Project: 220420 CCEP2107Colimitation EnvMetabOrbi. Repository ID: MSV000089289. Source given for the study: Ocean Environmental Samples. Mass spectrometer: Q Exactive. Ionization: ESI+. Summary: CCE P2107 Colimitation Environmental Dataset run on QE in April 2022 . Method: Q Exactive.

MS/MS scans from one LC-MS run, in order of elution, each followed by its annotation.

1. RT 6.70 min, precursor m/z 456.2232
439.2028 88
421.1857 237 [C22H29O8+ (H2O + NH3 lost)]
407.1730 82
403.2144 61
403.1716 152
393.1943 89
389.1601 71 [C21H25O7+ (CH9NO2 lost)]
375.1809 124 [C21H27O6+ (CH7NO3 lost)]
361.1653 95 [C20H25O6+ (C2H9NO3 lost)]
357.1696 75 [C21H25O5+ (CH9NO4 lost)]
347.1488 60 [C19H23O6+]
343.1543 87 [C20H23O5+]
315.1594 70 [C19H23O4+]
283.1725 67
183.1381 73 [C11H19O2+]
155.1068 1000 [C9H15O2+]
133.0860 69 [C6H13O3+]
117.0548 511 [C5H9O3+]
109.0650 70 [C7H9O+]
107.0857 61 [C8H11+]
99.0442 116 [C5H7O2+]
89.0598 136 [C4H9O2+]
Assignment: C22H34NO9+; most likely C22H30O9 as [M+NH4]+. No structure assigned.

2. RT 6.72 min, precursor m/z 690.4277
673.3981 32
435.2633 29
391.2329 47
347.2078 58 [C17H31O7+]
303.1811 125 [C15H27O6+]
259.1543 155 [C13H23O5+]
215.1282 957 [C11H19O4+]
187.1329 43 [C10H19O3+]
177.1124 127 [C8H17O4+]
143.1067 69 [C8H15O2+]
143.0703 43 [C7H11O3+]
133.0861 593 [C6H13O3+]
131.0704 42 [C6H11O3+]
125.0963 69 [C8H13O+]
117.0548 36
107.0858 31
99.0805 149 [C6H11O+]
99.0442 1000 [C5H7O2+]
97.1013 53 [C7H13+]
89.0599 831 [C4H9O2+]
87.0443 134 [C4H7O2+]
81.0702 69 [C6H9+]
Assignment: C31H64NO15+; most likely C31H60O15 as [M+NH4]+. No structure assigned.
Possible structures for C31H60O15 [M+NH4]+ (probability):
C#CCOCCOCCOCCOCCOCCOCCOCCOCCOCCOCCOCCOCCOCCOCCO (18%)
C=CC(=O)OCCOCCOCCOCCOCCOCCOCCOCCOCCOCCOCCOCCOCCOCC (6%)
not listed (76%)

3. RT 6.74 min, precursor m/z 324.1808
324.1815 117 [C17H26NO5+ (precursor)]
307.1875 49
307.1544 1000 [C17H23O5+ (NH3 lost)]
289.1795 64
289.1437 157 [C17H21O4+ (H2O + NH3 lost)]
289.1077 36
271.1329 47 [C17H19O3+ (2 H2O + NH3 lost)]
261.1489 867 [C16H21O3+ (CH5NO2 lost)]
247.1331 30
243.1381 120 [C16H19O2+ (CH7NO3 lost)]
229.1229 37
217.1592 44 [C15H21O+]
215.1432 64 [C15H19O+]
201.1274 28
169.1225 246 [C10H17O2+]
151.0392 95 [C8H7O3+]
143.1070 37
141.0547 46 [C7H9O3+]
121.1013 212 [C9H13+]
117.0547 35
109.1013 82 [C8H13+]
103.0391 52 [C4H7O3+]
Assignment: The ion is C17H26NO5+.

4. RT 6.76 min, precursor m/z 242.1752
242.1749 141 [C13H24NO3+ (precursor)]
225.1488 26
224.1648 81 [C13H22NO2+ (H2O lost)]
210.1491 40
207.1382 28
206.1542 97 [C13H20NO+ (2 H2O lost)]
181.1225 1000 [C11H17O2+ (C2H7NO lost)]
164.1070 50 [C10H14NO+ (C3H10O2 lost)]
163.1119 226 [C11H15O+ (C2H9NO2 lost)]
153.1275 49 [C10H17O+ (C3H7NO2 lost)]
145.1014 118 [C11H13+ (C2H11NO3 lost)]
139.0755 37
135.1170 153 [C10H15+]
135.0806 53
125.0599 98 [C7H9O2+]
121.1012 22
111.0442 487 [C6H7O2+]
109.1014 28
109.0649 35
107.0856 69 [C8H11+]
95.0857 68 [C7H11+]
93.0700 35
Assignment: The ion is C13H24NO3+.

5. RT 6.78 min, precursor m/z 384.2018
367.1754 707 [C19H27O7+ (NH3 lost)]
367.1371 186
349.2020 288
349.1649 1000 [C19H25O6+ (H2O + NH3 lost)]
349.1280 169
335.1493 368 [C18H23O6+ (CH7NO lost)]
331.1910 309
331.1541 516 [C19H23O5+ (2 H2O + NH3 lost)]
321.1698 490 [C18H25O5+ (CH5NO2 lost)]
321.1328 149 [C17H21O6+ (C2H9NO lost)]
317.1386 253 [C18H21O5+ (CH9NO2 lost)]
307.1543 296 [C17H23O5+ (C2H7NO2 lost)]
303.1592 551 [C18H23O4+ (CH7NO3 lost)]
289.1437 365 [C17H21O4+ (C2H9NO3 lost)]
285.1486 263 [C18H21O3+ (CH9NO4 lost)]
275.1643 177 [C17H23O3+]
275.1283 153 [C16H19O4+]
271.1331 242 [C17H19O3+]
261.1487 173 [C16H21O3+]
257.1539 223 [C17H21O2+]
243.1383 257 [C16H19O2+]
203.1068 153 [C13H15O2+]
Assignment: C19H30NO7+; most likely C19H26O7 as [M+NH4]+. No structure assigned.
